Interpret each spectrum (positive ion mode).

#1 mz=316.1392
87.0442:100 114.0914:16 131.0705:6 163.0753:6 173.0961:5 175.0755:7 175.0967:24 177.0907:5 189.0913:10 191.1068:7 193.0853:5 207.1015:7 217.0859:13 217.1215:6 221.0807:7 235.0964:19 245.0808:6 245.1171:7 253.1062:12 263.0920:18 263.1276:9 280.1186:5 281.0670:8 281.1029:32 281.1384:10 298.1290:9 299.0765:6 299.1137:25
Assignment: Ion formula C14H22NO7+; adduct and structure open. (p = 1.00). Observed at 164 s.
Assigned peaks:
- 299.1137 C14H19O7+ (NH3 lost)
- 298.1290 C14H20NO6+ (H2O lost)
- 281.1029 C14H17O6+ (H2O + NH3 lost)
- 280.1186 C14H18NO5+ (2 H2O lost)
- 263.0920 C14H15O5+ (2 H2O + NH3 lost)
- 245.0808 C14H13O4+ (H9NO3 lost)
- 235.0964 C13H15O4+ (CH7NO3 lost)
- 221.0807 C12H13O4+ (C2H9NO3 lost)
- 217.0859 C13H13O3+ (CH9NO4 lost)
- 207.1015 C12H15O3+ (C2H7NO4 lost)
- 193.0853 C11H13O3+ (C3H9NO4 lost)
- 191.1068 C12H15O2+ (C2H7NO5 lost)
- 189.0913 C12H13O2+ (C2H9NO5 lost)
- 177.0907 C11H13O2+ (C3H9NO5 lost)
- 175.0967 C8H15O4+ (C6H7NO3 lost)
- 175.0755 C11H11O2+ (C3H11NO5 lost)
- 173.0961 C12H13O+ (C2H9NO6 lost)
- 163.0753 C10H11O2+ (C4H11NO5 lost)
- 131.0705 C6H11O3+ (C8H11NO4 lost)
- 87.0442 C4H7O2+

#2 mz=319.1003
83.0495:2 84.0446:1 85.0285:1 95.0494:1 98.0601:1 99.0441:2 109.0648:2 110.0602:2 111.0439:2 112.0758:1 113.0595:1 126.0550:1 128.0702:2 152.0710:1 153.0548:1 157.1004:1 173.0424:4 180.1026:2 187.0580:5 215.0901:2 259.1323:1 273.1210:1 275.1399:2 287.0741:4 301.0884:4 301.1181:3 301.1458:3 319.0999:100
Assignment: C11H20NaO9+; most likely C11H20O9 as [M+Na]+. No structure assigned. (p = 0.91). Observed at 47 s.
Assigned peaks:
- 319.0999 precursor
- 287.0741 C10H16NaO8+ (CH4O lost)
- 187.0580 C6H12NaO5+ (C5H8O4 lost)
- 173.0424 C5H10NaO5+ (C6H10O4 lost)
- 153.0548 C8H9O3+ (C3H11NaO6 lost)
- 113.0595 C6H9O2+
- 111.0439 C6H7O2+
- 109.0648 C7H9O+
- 99.0441 C5H7O2+
- 95.0494 C6H7O+
- 85.0285 C4H5O2+
- 83.0495 C5H7O+

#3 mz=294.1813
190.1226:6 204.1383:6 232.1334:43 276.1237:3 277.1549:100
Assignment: Ion formula C15H24N3O3+; adduct and structure open. (p = 0.99). Observed at 268 s.
Assigned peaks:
- 277.1549 C15H21N2O3+ (NH3 lost)
- 232.1334 C14H18NO2+ (CH6N2O lost)
- 204.1383 C13H18NO+ (C2H6N2O2 lost)
- 190.1226 C12H16NO+ (C3H8N2O2 lost)

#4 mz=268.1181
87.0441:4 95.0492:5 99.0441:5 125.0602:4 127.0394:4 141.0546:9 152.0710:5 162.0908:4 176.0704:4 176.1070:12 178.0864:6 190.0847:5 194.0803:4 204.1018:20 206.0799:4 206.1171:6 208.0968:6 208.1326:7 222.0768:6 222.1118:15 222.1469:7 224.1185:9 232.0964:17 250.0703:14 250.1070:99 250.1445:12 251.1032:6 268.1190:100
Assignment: C13H18NO5+; most likely C13H17NO5 as [M+H]+. No structure assigned. (p = 0.91). Observed at 114 s.
Assigned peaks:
- 268.1190 precursor
- 250.1070 C13H16NO4+ (H2O lost)
- 232.0964 C13H14NO3+ (2 H2O lost)
- 222.1118 C12H16NO3+ (CH2O2 lost)
- 222.0768 C11H12NO4+ (C2H6O lost)
- 208.0968 C11H14NO3+ (C2H4O2 lost)
- 206.1171 C12H16NO2+ (CH2O3 lost)
- 204.1018 C12H14NO2+ (CH2O2 + H2O lost)
- 194.0803 C10H12NO3+ (C3H6O2 lost)
- 178.0864 C10H12NO2+ (C3H6O3 lost)
- 176.1070 C11H14NO+ (C2H4O4 lost)
- 176.0704 C10H10NO2+ (C3H8O3 lost)
- 162.0908 C10H12NO+ (C3H6O4 lost)
- 152.0710 C8H10NO2+ (C5H8O3 lost)
- 141.0546 C7H9O3+ (C6H9NO2 lost)
- 127.0394 C6H7O3+ (C7H11NO2 lost)
- 125.0602 C7H9O2+ (C6H9NO3 lost)
- 99.0441 C5H7O2+ (C8H11NO3 lost)
- 95.0492 C6H7O+ (C7H11NO4 lost)
- 87.0441 C4H7O2+ (C9H11NO3 lost)

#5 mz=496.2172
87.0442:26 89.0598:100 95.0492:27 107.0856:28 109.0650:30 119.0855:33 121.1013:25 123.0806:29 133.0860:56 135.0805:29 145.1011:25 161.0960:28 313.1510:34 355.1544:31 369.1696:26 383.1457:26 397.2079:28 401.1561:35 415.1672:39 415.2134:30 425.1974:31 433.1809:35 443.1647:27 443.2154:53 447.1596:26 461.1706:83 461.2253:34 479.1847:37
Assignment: Ion formula C24H34NO10+; adduct and structure open. (p = 0.96). Observed at 402 s.
Assigned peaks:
- 443.2154 C21H33NO9+•
- 369.1696 C22H25O5+ (C2H9NO5 lost)
- 355.1544 C21H23O5+ (C3H11NO5 lost)
- 161.0960 C11H13O+
- 145.1011 C11H13+
- 135.0805 C9H11O+
- 133.0860 C6H13O3+
- 123.0806 C8H11O+
- 121.1013 C9H13+
- 119.0855 C9H11+
- 109.0650 C7H9O+
- 107.0856 C8H11+
- 95.0492 C6H7O+
- 89.0598 C4H9O2+
- 87.0442 C4H7O2+

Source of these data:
Source given for the study: environmental samples
Mass spectrometer: Q Exactive
Preparation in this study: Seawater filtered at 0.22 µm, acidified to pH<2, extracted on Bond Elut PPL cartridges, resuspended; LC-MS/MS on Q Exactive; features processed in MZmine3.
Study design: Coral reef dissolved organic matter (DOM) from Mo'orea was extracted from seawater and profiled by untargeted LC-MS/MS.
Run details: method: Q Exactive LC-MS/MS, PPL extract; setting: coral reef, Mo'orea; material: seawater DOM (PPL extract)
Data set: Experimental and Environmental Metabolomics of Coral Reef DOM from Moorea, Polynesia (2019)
